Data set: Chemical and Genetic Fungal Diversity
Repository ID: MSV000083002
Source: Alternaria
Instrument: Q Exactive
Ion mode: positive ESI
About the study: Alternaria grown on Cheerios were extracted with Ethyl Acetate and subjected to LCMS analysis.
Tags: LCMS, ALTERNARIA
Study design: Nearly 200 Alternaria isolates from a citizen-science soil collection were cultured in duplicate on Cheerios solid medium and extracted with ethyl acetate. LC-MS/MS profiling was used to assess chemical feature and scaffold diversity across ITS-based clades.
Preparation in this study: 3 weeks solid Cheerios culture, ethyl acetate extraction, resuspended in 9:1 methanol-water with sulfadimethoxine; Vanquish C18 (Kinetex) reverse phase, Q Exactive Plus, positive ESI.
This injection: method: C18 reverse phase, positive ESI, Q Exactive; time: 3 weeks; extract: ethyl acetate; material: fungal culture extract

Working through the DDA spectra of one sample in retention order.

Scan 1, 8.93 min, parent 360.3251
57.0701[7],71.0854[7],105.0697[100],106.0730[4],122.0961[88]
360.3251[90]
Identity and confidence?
Likely formula C24H41NO ([M+H]+, ion C24H42NO+).
Structure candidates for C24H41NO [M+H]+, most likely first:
  C16 0 N-Acyl 2-phenylethylamine, CCCCCCCCCCCCCCCC(=O)NCCc1ccccc1: 30%
  none of these: 70%
Peak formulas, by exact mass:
  57.0701: C4H9+
  71.0854: C5H11+
  105.0697: C8H9+
  122.0961: C8H12N+
  360.3251: precursor

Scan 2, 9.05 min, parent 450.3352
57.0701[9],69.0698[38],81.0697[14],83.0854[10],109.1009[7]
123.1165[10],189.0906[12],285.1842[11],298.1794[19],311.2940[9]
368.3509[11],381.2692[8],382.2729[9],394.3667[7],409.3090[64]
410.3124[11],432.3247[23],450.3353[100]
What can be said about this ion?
Formula only (level 4): ion C30H44NO2+; adduct uncertain.
Peak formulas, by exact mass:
  57.0701: C4H9+
  69.0698: C5H9+
  81.0697: C6H9+
  83.0854: C6H11+
  109.1009: C8H13+
  123.1165: C9H15+
  189.0906: C12H13O2+
  285.1842: C19H25O2+
  298.1794: C19H24NO2+
  311.2940: C20H39O2+
  382.2729: C25H36NO2+ (loss of C5H8)
  409.3090: C28H41O2+ (loss of C2H3N)
  432.3247: C30H42NO+ (loss of H2O)
  450.3353: precursor

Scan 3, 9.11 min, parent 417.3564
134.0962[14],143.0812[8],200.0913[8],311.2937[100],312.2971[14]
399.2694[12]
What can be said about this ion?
Likely formula C24H48O5 ([M+H]+, ion C24H49O5+).
Structure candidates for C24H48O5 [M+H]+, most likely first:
  2-[2-(2-hydroxyethoxy)ethoxy]ethyl octadecanoate, CCCCCCCCCCCCCCCCCC(=O)OCCOCCOCCO: 35%
  2-[2-(2-hydroxyethoxy)ethoxy]ethyl 16-methylheptadecanoate, CC(C)CCCCCCCCCCCCCCC(=O)OCCOCCOCCO: 13%
  none of these: 52%
Peak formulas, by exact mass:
  311.2937: C20H39O2+

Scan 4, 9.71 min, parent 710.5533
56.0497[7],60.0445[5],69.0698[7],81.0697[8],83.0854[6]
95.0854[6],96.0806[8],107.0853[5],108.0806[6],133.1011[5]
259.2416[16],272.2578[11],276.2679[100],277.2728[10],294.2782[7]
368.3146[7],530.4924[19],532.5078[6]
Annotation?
Composition C41H76NO8+; not identified further. Class: Sphingolipids.
Peak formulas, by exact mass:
  56.0497: C3H6N+
  60.0445: C2H6NO+
  69.0698: C5H9+
  81.0697: C6H9+
  83.0854: C6H11+
  95.0854: C7H11+
  96.0806: C6H10N+
  107.0853: C8H11+
  108.0806: C7H10N+
  133.1011: C10H13+
  259.2416: C19H31+
  272.2578: C16H34NO2+
  276.2679: C19H34N+
  294.2782: C19H36NO+
  368.3146: C22H42NO3+
  530.4924: C35H64NO2+
  532.5078: C35H66NO2+

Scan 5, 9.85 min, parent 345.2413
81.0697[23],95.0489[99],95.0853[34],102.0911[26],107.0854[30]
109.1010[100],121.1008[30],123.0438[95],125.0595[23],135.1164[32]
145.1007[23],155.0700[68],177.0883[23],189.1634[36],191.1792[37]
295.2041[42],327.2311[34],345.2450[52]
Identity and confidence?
Unassigned.

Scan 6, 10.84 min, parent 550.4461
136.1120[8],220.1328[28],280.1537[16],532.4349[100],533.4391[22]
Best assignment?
Best ion formula, uncertain: C33H60NO5+.
Peak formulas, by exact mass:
  136.1120: C9H14N+
  220.1328: C13H18NO2+
  280.1537: C15H22NO4+
  532.4349: C33H58NO4+ (loss of H2O)
